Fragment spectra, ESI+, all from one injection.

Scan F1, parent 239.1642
95.086 = 630 (C7H11+) / 107.086 = 405 (C8H11+) /
109.065 = 639 (C7H9O+) / 109.101 = 454 (C8H13+) /
119.086 = 477 (C9H11+) / 123.080 = 430 (C8H11O+) /
133.101 = 396 (C10H13+) / 161.133 = 381 (C12H17+ (loss of C2H6O3)) /
165.091 = 552 (C10H13O2+ (loss of C4H10O)) / 175.148 = 488 (C13H19+ (loss of CH2O2 + H2O)) /
179.143 = 762 (C12H19O+ (loss of C2H4O2)) / 193.159 = 510 (C13H21O+ (loss of CH2O2)) /
221.154 = 999 (C14H21O2+ (loss of H2O)) / 239.164 = 830 (precursor)
Which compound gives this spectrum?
The ion is C14H23O3+. Eluted at 531 s.

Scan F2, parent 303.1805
83.086 = 177 (C6H11+) / 97.101 = 730 (C7H13+) /
101.060 = 131 (C5H9O2+) / 107.086 = 86 (C8H11+) /
111.044 = 128 (C6H7O2+) / 125.096 = 999 (C8H13O+) /
129.055 = 123 (C6H9O3+) / 143.107 = 127 (C8H15O2+) /
147.065 = 99 (C6H11O4+) / 157.122 = 703 (C9H17O2+)
Annotation?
Likely formula C15H26O6 ([M+H]+, ion C15H27O6+). Eluted at 528 s.

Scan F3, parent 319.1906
93.070 = 111 (C7H9+) / 107.086 = 106 (C8H11+) /
109.101 = 189 (C8H13+) / 145.101 = 100 (C11H13+) /
149.096 = 153 (C10H13O+) / 165.091 = 999 (C10H13O2+) /
177.091 = 130 (C11H13O2+) / 189.091 = 124 (C12H13O2+) /
203.107 = 271 (C13H15O2+) / 255.175 = 98 (C18H23O+ (loss of CH2O2 + H2O)) /
273.185 = 119 (C18H25O2+ (loss of CH2O2)) / 283.169 = 314 (C19H23O2+ (loss of 2 H2O)) /
301.180 = 392 (C19H25O3+ (loss of H2O)) / 319.191 = 290 (precursor)
Annotation?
Likely formula C19H26O4 ([M+H]+, ion C19H27O4+). Eluted at 532 s.
Chance of each structure for C19H26O4 [M+H]+: 0.12 Cc1c(C)c2c(c(C)c1O)C=CC(C)(CCCC(C)C(=O)O)O2 (in silico); 0.88 not listed

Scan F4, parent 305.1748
107.085 = 162 (C8H11+) / 119.086 = 146 (C9H11+) /
145.101 = 138 (C11H13+) / 151.076 = 180 (C9H11O2+) /
157.101 = 135 (C12H13+) / 159.117 = 182 (C12H15+) /
161.096 = 137 (C11H13O+) / 171.117 = 164 (C13H15+) /
203.107 = 139 (C13H15O2+) / 227.143 = 153 (C16H19O+ (loss of C2H6O3)) /
245.154 = 215 (C16H21O2+ (loss of C2H4O2)) / 287.165 = 343 (C18H23O3+ (loss of H2O)) /
287.201 = 148 / 305.175 = 999 (precursor)
Which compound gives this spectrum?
The ion is C18H25O4+. Eluted at 538 s.

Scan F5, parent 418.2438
83.049 = 63 (C5H7O+) / 85.029 = 44 (C4H5O2+) /
101.060 = 209 (C5H9O2+) / 111.044 = 493 (C6H7O2+) /
129.055 = 544 (C6H9O3+) / 147.065 = 297 (C6H11O4+) /
183.102 = 251 (C10H15O3+) / 201.112 = 999 (C10H17O4+) /
255.159 = 55 (C14H23O4+) / 329.160 = 108 (C16H25O7+ (loss of C4H11NO)) /
401.218 = 294 (C20H33O8+ (loss of NH3))
Best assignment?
The ion is C20H36NO8+. Eluted at 514 s.

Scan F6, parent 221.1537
81.034 = 230 (C5H5O+) / 93.070 = 272 (C7H9+) /
95.086 = 234 (C7H11+) / 105.070 = 310 (C8H9+) /
119.086 = 420 (C9H11+) / 133.101 = 235 (C10H13+ (loss of C4H8O2)) /
137.096 = 412 (C9H13O+ (loss of C5H8O)) / 161.096 = 254 (C11H13O+ (loss of C3H8O)) /
161.133 = 558 (C12H17+ (loss of C2H4O2)) / 175.148 = 276 (C13H19+ (loss of CH2O2)) /
177.127 = 240 (C12H17O+ (loss of C2H4O)) / 193.159 = 241 (C13H21O+ (loss of CO)) /
203.143 = 365 (C14H19O+ (loss of H2O)) / 221.154 = 999 (precursor)
Identity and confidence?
The ion is C14H21O2+. Eluted at 530 s.

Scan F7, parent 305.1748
95.086 = 175 (C7H11+) / 107.086 = 258 (C8H11+) /
109.101 = 231 (C8H13+) / 119.086 = 163 (C9H11+) /
149.060 = 266 (C9H9O2+) / 151.075 = 190 (C9H11O2+) /
159.117 = 216 (C12H15+) / 173.133 = 172 (C13H17+) /
245.154 = 197 (C16H21O2+ (loss of C2H4O2)) / 247.133 = 175 (C15H19O3+ (loss of C3H6O)) /
259.170 = 202 (C17H23O2+ (loss of CH2O2)) / 287.165 = 418 (C18H23O3+ (loss of H2O)) /
287.201 = 325 / 305.175 = 999 (precursor)
Best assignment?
The ion is C18H25O4+. Eluted at 545 s.

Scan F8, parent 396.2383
81.070 = 80 (C6H9+) / 89.060 = 87 /
117.091 = 111 (C6H13O2+) / 135.102 = 92 (C6H15O3+) /
143.086 = 999 (C11H11+) / 175.075 = 84 (C11H11O2+) /
189.091 = 104 (C12H13O2+) / 199.112 = 91 (C14H15O+) /
215.107 = 143 (C14H15O2+) / 217.123 = 111 (C14H17O2+) /
289.144 = 261 / 333.207 = 139 (C20H29O4+ (loss of CH5NO2)) /
361.202 = 203 (C21H29O5+ (loss of H2O + NH3)) / 379.212 = 147 (C21H31O6+ (loss of NH3))
What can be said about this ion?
Likely formula C21H30O6 ([M+NH4]+, ion C21H34NO6+). Eluted at 535 s.

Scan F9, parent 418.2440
83.049 = 48 (C5H7O+) / 101.060 = 207 (C5H9O2+) /
111.044 = 472 (C6H7O2+) / 129.055 = 514 (C6H9O3+) /
147.065 = 292 (C6H11O4+) / 183.102 = 253 (C10H15O3+) /
201.112 = 999 (C10H17O4+) / 255.158 = 52 /
329.160 = 120 (C16H25O7+ (loss of C4H11NO)) / 401.218 = 292 (C20H33O8+ (loss of NH3))
Best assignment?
The ion is C20H36NO8+. Eluted at 546 s.

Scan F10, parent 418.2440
81.070 = 100 (C6H9+) / 83.049 = 57 (C5H7O+) /
101.060 = 216 (C5H9O2+) / 109.065 = 238 (C7H9O+) /
111.044 = 498 (C6H7O2+) / 126.091 = 66 /
129.055 = 587 (C6H9O3+) / 147.065 = 299 (C6H11O4+) /
183.102 = 262 (C10H15O3+) / 201.112 = 999 (C10H17O4+) /
255.157 = 59 / 291.196 = 53 (C18H27O3+) /
329.160 = 96 (C16H25O7+ (loss of C4H11NO)) / 401.218 = 283 (C20H33O8+ (loss of NH3))
Best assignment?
The ion is C20H36NO8+. Eluted at 540 s.

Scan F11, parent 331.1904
81.070 = 263 (C6H9+) / 93.070 = 218 (C7H9+) /
95.086 = 297 (C7H11+) / 105.070 = 196 (C8H9+) /
107.086 = 304 (C8H11+) / 109.101 = 193 (C8H13+) /
119.086 = 271 (C9H11+) / 121.101 = 296 (C9H13+) /
133.101 = 212 (C10H13+) / 151.075 = 229 /
229.122 = 201 (C15H17O2+) / 285.185 = 195 (C19H25O2+ (loss of CH2O2)) /
313.180 = 600 (C20H25O3+ (loss of H2O)) / 331.191 = 999 (precursor)
What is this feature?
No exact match. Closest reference: 7-hydroxy-1,4a-dimethyl-9-oxo-7-propan-2-yl-2,3,4,4b,5,6,10,10a-octahydrophenanthrene-1-carboxylic acid, CC(C)C1(O)C=C2C(=O)CC3C(C)(C(=O)O)CCCC3(C)C2CC1 ([M+H-H2O]+ 317.2111), shifted by +13.9793 (+O -H2). Ion formula C20H27O4+. Treat the relationship as a lead only. Eluted at 535 s.

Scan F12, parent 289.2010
83.049 = 112 (C5H7O+) / 97.065 = 79 (C6H9O+) /
101.060 = 93 (C5H9O2+) / 111.044 = 722 (C6H7O2+) /
111.117 = 319 (C8H15+) / 115.075 = 456 (C6H11O2+) /
129.055 = 348 (C6H9O3+) / 129.127 = 169 (C8H17O+) /
143.070 = 940 (C7H11O3+) / 147.065 = 98 (C6H11O4+) /
161.081 = 999 (C7H13O4+)
Annotation?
Likely formula C15H28O5 ([M+H]+, ion C15H29O5+). Eluted at 534 s.
Chance of each structure for C15H28O5 [M+H]+: 0.09 O=C(O)CCCCCC(=O)OCCCCCCCCO (in silico); 0.06 COC(=O)CCCCC(=O)OCCCCCCCCO (in silico); 0.85 not listed

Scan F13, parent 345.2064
105.070 = 133 (C8H9+) / 119.086 = 55 (C9H11+) /
121.101 = 69 (C9H13+) / 123.080 = 64 (C8H11O+) /
133.065 = 80 (C9H9O+) / 137.096 = 89 (C9H13O+) /
165.091 = 999 (C10H13O2+) / 211.112 = 52 (C15H15O+) /
215.107 = 55 (C14H15O2+) / 253.159 = 54 (C18H21O+ (loss of C3H8O3)) /
257.117 = 66 (C16H17O3+ (loss of C5H12O)) / 313.180 = 65 (C20H25O3+ (loss of CH4O)) /
327.196 = 82 (C21H27O3+ (loss of H2O)) / 345.206 = 882 (precursor)
What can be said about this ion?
The ion is C21H29O4+. Eluted at 527 s.

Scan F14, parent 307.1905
81.070 = 175 (C6H9+) / 95.086 = 178 (C7H11+) /
107.086 = 218 (C8H11+) / 119.086 = 204 (C9H11+) /
121.101 = 174 (C9H13+) / 129.018 = 631 (C5H5O4+) /
130.022 = 296 / 131.023 = 453 /
167.070 = 298 (C9H11O3+) / 182.094 = 267 (C10H14O3+•) /
187.087 = 225 / 229.159 = 231 (C16H21O+ (loss of C2H6O3)) /
289.180 = 332 (C18H25O3+ (loss of H2O)) / 307.190 = 999 (precursor)
What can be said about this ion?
The ion is C18H27O4+. Eluted at 523 s.

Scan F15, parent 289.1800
85.029 = 305 (C4H5O2+) / 111.044 = 487 (C6H7O2+) /
111.117 = 334 (C8H15+) / 115.075 = 312 (C6H11O2+) /
125.096 = 249 (C8H13O+) / 129.055 = 243 (C6H9O3+) /
133.101 = 330 (C10H13+) / 143.070 = 677 (C7H11O3+) /
145.101 = 250 (C11H13+) / 151.075 = 883 (C9H11O2+) /
161.081 = 736 / 229.159 = 223 (C16H21O+ (loss of C2H4O2)) /
271.169 = 999 (C18H23O2+ (loss of H2O)) / 289.181 = 987 (precursor)
What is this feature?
The ion is C18H25O3+. Eluted at 528 s.

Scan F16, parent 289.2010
83.049 = 110 (C5H7O+) / 85.029 = 94 (C4H5O2+) /
97.065 = 76 (C6H9O+) / 101.060 = 64 (C5H9O2+) /
111.044 = 614 (C6H7O2+) / 111.117 = 435 (C8H15+) /
115.075 = 423 (C6H11O2+) / 129.055 = 278 (C6H9O3+) /
129.127 = 194 (C8H17O+) / 133.101 = 89 (C10H13+) /
143.070 = 865 (C7H11O3+) / 151.076 = 283 (C9H11O2+) /
161.081 = 999 (C7H13O4+) / 271.169 = 230
Annotation?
Likely formula C15H28O5 ([M+H]+, ion C15H29O5+). Eluted at 526 s.

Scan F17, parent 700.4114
89.060 = 163 (C4H9O2+) / 99.044 = 999 (C5H7O2+) /
133.086 = 105 (C6H13O3+)
What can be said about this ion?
Likely formula C32H58O15 ([M+NH4]+, ion C32H62NO15+). Class: Carboxylic acids and derivatives. Eluted at 518 s.

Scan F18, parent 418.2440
81.070 = 52 (C6H9+) / 83.049 = 65 (C5H7O+) /
101.060 = 199 (C5H9O2+) / 111.044 = 497 (C6H7O2+) /
129.055 = 546 (C6H9O3+) / 147.065 = 306 (C6H11O4+) /
183.102 = 260 (C10H15O3+) / 201.112 = 999 (C10H17O4+) /
255.157 = 53 / 291.196 = 72 (C18H27O3+) /
329.160 = 122 (C16H25O7+ (loss of C4H11NO)) / 401.218 = 265 (C20H33O8+ (loss of NH3))
Best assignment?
The ion is C20H36NO8+. Eluted at 534 s.

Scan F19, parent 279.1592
81.070 = 113 (C6H9+) / 95.086 = 104 (C7H11+) /
105.070 = 96 (C8H9+) / 107.086 = 105 (C8H11+) /
119.086 = 95 (C9H11+) / 121.101 = 105 (C9H13+) /
159.117 = 115 (C12H15+) / 161.096 = 109 (C11H13O+) /
173.133 = 101 (C13H17+) / 219.138 = 999 (C14H19O2+ (loss of C2H4O2)) /
233.154 = 122 (C15H21O2+ (loss of CH2O2)) / 261.150 = 162 /
261.186 = 114 / 279.161 = 258 (precursor)
Identity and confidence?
Likely formula C16H22O4 ([M+H]+, ion C16H23O4+). Eluted at 547 s.

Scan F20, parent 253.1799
81.070 = 441 (C6H9+) / 95.086 = 465 (C7H11+) /
107.086 = 459 (C8H11+) / 119.086 = 494 (C9H11+) /
121.101 = 511 (C9H13+) / 133.101 = 600 (C10H13+) /
159.117 = 439 (C12H15+ (loss of C3H10O3)) / 175.148 = 465 (C13H19+ (loss of C2H6O3)) /
197.117 = 800 (C11H17O3+ (loss of C4H8)) / 199.148 = 377 (C15H19+ (loss of 3 H2O)) /
217.159 = 950 (C15H21O+ (loss of 2 H2O)) / 235.132 = 406 /
235.169 = 999 (C15H23O2+ (loss of H2O)) / 253.180 = 470 (precursor)
Best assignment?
Likely formula C15H24O3 ([M+H]+, ion C15H25O3+). Eluted at 538 s.
Chance of each structure for C15H24O3 [M+H]+: 0.15 7-methylidene-10-oxo-4-propan-2-ylundec-5-enoic acid, C=C(C=CC(CCC(=O)O)C(C)C)CCC(C)=O; 0.12 tricinonoic acid, C=C(C=CC(CCC(C)=O)C(C)C)CCC(=O)O; 0.04 CC1C=CC2CC(C)(O)CCC2C1CCC(=O)O; 0.69 not listed

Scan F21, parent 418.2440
83.049 = 54 (C5H7O+) / 101.060 = 190 (C5H9O2+) /
111.044 = 435 (C6H7O2+) / 129.055 = 513 (C6H9O3+) /
147.065 = 269 (C6H11O4+) / 183.102 = 262 (C10H15O3+) /
201.112 = 999 (C10H17O4+) / 255.159 = 54 (C14H23O4+) /
329.160 = 111 (C16H25O7+ (loss of C4H11NO)) / 401.218 = 267 (C20H33O8+ (loss of NH3))
Which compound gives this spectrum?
The ion is C20H36NO8+. Eluted at 520 s.

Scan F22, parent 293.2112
81.070 = 303 (C6H9+) / 95.086 = 543 (C7H11+) /
109.101 = 352 (C8H13+) / 119.086 = 377 (C9H11+) /
123.080 = 357 (C8H11O+) / 137.096 = 350 (C9H13O+) /
161.132 = 490 (C12H17+) / 175.148 = 335 (C13H19+) /
179.143 = 521 (C12H19O+) / 193.159 = 376 (C13H21O+) /
221.154 = 999 (C14H21O2+ (loss of C4H8O)) / 247.206 = 780 (C17H27O+ (loss of CH2O2)) /
275.200 = 806 (C18H27O2+ (loss of H2O)) / 293.212 = 795 (precursor)
What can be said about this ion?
The ion is C18H29O3+. Eluted at 529 s.

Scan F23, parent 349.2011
107.086 = 313 (C8H11+) / 109.101 = 270 (C8H13+) /
193.086 = 342 (C11H13O3+) / 203.107 = 358 (C13H15O2+) /
211.148 = 321 (C16H19+) / 219.102 = 485 (C13H15O3+) /
221.117 = 300 (C13H17O3+) / 229.123 = 288 (C15H17O2+) /
257.154 = 809 (C17H21O2+ (loss of C3H8O3)) / 275.164 = 300 (C17H23O3+ (loss of C3H6O2)) /
285.185 = 524 (C19H25O2+ (loss of CH2O2 + H2O)) / 313.180 = 428 (C20H25O3+ (loss of 2 H2O)) /
331.190 = 721 (C20H27O4+ (loss of H2O)) / 349.200 = 999 (precursor)
Which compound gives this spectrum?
The ion is C20H29O5+. Eluted at 539 s.

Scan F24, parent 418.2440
83.049 = 60 (C5H7O+) / 101.060 = 207 (C5H9O2+) /
111.044 = 457 (C6H7O2+) / 129.055 = 510 (C6H9O3+) /
147.065 = 290 (C6H11O4+) / 183.102 = 241 (C10H15O3+) /
201.112 = 999 (C10H17O4+) / 255.159 = 40 (C14H23O4+) /
329.160 = 102 (C16H25O7+ (loss of C4H11NO)) / 401.218 = 277 (C20H33O8+ (loss of NH3))
Best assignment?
The ion is C20H36NO8+. Eluted at 528 s.

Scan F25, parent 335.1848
81.070 = 275 (C6H9+) / 95.085 = 312 (C7H11+) /
107.086 = 320 (C8H11+) / 109.101 = 325 (C8H13+) /
119.086 = 286 (C9H11+) / 121.101 = 250 (C9H13+) /
133.101 = 247 (C10H13+) / 159.117 = 252 (C12H15+) /
257.154 = 283 (C17H21O2+ (loss of C2H6O3)) / 289.180 = 266 (C18H25O3+ (loss of CH2O2)) /
299.201 = 305 / 317.175 = 430 (C19H25O4+ (loss of H2O)) /
317.212 = 354 / 335.184 = 999 (precursor)
What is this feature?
The ion is C19H27O5+. Eluted at 542 s.

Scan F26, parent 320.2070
83.086 = 97 (C6H11+) / 97.101 = 505 (C7H13+) /
101.060 = 81 (C5H9O2+) / 107.085 = 60 (C8H11+) /
111.044 = 108 (C6H7O2+) / 125.096 = 803 (C8H13O+) /
129.055 = 117 (C6H9O3+) / 143.107 = 127 (C8H15O2+) /
147.065 = 94 (C6H11O4+) / 157.122 = 999 (C9H17O2+) /
175.133 = 77 (C9H19O3+)
Annotation?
The ion is C15H30NO6+. Eluted at 527 s.

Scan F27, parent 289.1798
95.086 = 73 (C7H11+) / 109.065 = 86 (C7H9O+) /
121.101 = 117 (C9H13+) / 145.101 = 79 (C11H13+) /
149.060 = 579 (C9H9O2+) / 149.096 = 110 (C10H13O+) /
151.075 = 101 (C9H11O2+) / 173.096 = 70 (C12H13O+) /
177.091 = 91 (C11H13O2+) / 189.127 = 109 (C13H17O+) /
191.107 = 198 (C12H15O2+ (loss of C6H10O)) / 229.159 = 86 (C16H21O+ (loss of C2H4O2)) /
271.169 = 501 (C18H23O2+ (loss of H2O)) / 289.179 = 999 (precursor)
What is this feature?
The ion is C18H25O3+. Eluted at 546 s.

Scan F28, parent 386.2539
87.044 = 397 (C4H7O2+) / 121.065 = 353 (C8H9O+) /
163.075 = 110 (C10H11O2+) / 177.127 = 533 (C12H17O+) /
207.101 = 999 (C12H15O3+) / 263.164 = 176 /
313.164 = 125 (C16H25O6+ (loss of C4H11N))
Annotation?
The ion is C20H36NO6+. Eluted at 535 s.

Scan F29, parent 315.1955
81.070 = 86 (C6H9+) / 93.070 = 103 (C7H9+) /
105.070 = 228 (C8H9+) / 119.086 = 86 (C9H11+) /
125.060 = 114 (C7H9O2+) / 133.065 = 999 (C9H9O+) /
147.080 = 83 (C10H11O+) / 161.060 = 116 (C10H9O2+) /
182.094 = 214 (C10H14O3+•) / 189.091 = 144 (C12H13O2+) /
199.075 = 90 (C13H11O2+) / 217.086 = 235 (C13H13O3+ (loss of C7H14)) /
297.185 = 125 (C20H25O2+ (loss of H2O)) / 315.196 = 218 (precursor)
Best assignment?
The ion is C20H27O3+. Eluted at 544 s.

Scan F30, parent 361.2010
99.044 = 91 (C5H7O2+) / 127.039 = 999 (C6H7O3+) /
149.060 = 50 (C9H9O2+) / 159.117 = 87 (C12H15+) /
203.107 = 40 (C13H15O2+) / 255.102 = 56 /
269.154 = 159 (C18H21O2+ (loss of C3H8O3)) / 273.112 = 112 (C16H17O4+ (loss of C5H12O)) /
311.164 = 62 (C20H23O3+ (loss of CH6O2)) / 329.175 = 207 (C20H25O4+ (loss of CH4O)) /
343.190 = 43 (C21H27O4+ (loss of H2O)) / 361.201 = 678 (precursor)
Annotation?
The ion is C21H29O5+. Eluted at 532 s.

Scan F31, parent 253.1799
81.070 = 265 (C6H9+) / 95.086 = 409 (C7H11+) /
107.086 = 283 (C8H11+) / 109.101 = 233 (C8H13+) /
119.086 = 385 (C9H11+) / 121.065 = 989 (C8H9O+) /
121.101 = 400 (C9H13+) / 133.101 = 482 (C10H13+) /
147.117 = 247 (C11H15+) / 159.117 = 279 (C12H15+ (loss of C3H10O3)) /
175.148 = 660 (C13H19+ (loss of C2H6O3)) / 199.148 = 267 (C15H19+ (loss of 3 H2O)) /
217.159 = 834 (C15H21O+ (loss of 2 H2O)) / 235.169 = 999 (C15H23O2+ (loss of H2O))
Which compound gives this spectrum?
Likely formula C15H24O3 ([M+H]+, ion C15H25O3+). Eluted at 530 s.
Chance of each structure for C15H24O3 [M+H]+: 0.19 7-methylidene-10-oxo-4-propan-2-ylundec-5-enoic acid, C=C(C=CC(CCC(=O)O)C(C)C)CCC(C)=O; 0.81 not listed

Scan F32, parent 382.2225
83.049 = 72 (C5H7O+) / 107.086 = 473 (C8H11+) /
117.091 = 96 (C6H13O2+) / 125.096 = 999 (C8H13O+) /
129.070 = 331 (C10H9+) / 185.096 = 102 (C13H13O+) /
202.099 = 73 / 203.107 = 82 (C13H15O2+) /
257.117 = 133 / 275.128 = 97 /
319.191 = 75 (C19H27O4+ (loss of CH5NO2)) / 347.185 = 146 (C20H27O5+ (loss of H2O + NH3)) /
365.025 = 353 / 365.196 = 74 (C20H29O6+ (loss of NH3))
Best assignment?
Likely formula C20H28O6 ([M+NH4]+, ion C20H32NO6+). Eluted at 513 s.

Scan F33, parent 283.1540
123.044 = 68 (C7H7O2+) / 125.060 = 93 (C7H9O2+) /
167.070 = 135 (C9H11O3+) / 223.133 = 999 (C13H19O3+ (loss of C2H4O2)) /
251.128 = 397 (C14H19O4+ (loss of CH4O))
What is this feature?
Likely formula C15H22O5 ([M+H]+, ion C15H23O5+). Eluted at 525 s.

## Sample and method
Source given for the study: environmental samples
MS platform: Q Exactive
Study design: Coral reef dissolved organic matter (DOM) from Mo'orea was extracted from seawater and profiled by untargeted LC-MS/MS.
Setting: coral reef, Mo'orea
Material: seawater DOM (PPL extract)
Method: Q Exactive LC-MS/MS, PPL extract
Data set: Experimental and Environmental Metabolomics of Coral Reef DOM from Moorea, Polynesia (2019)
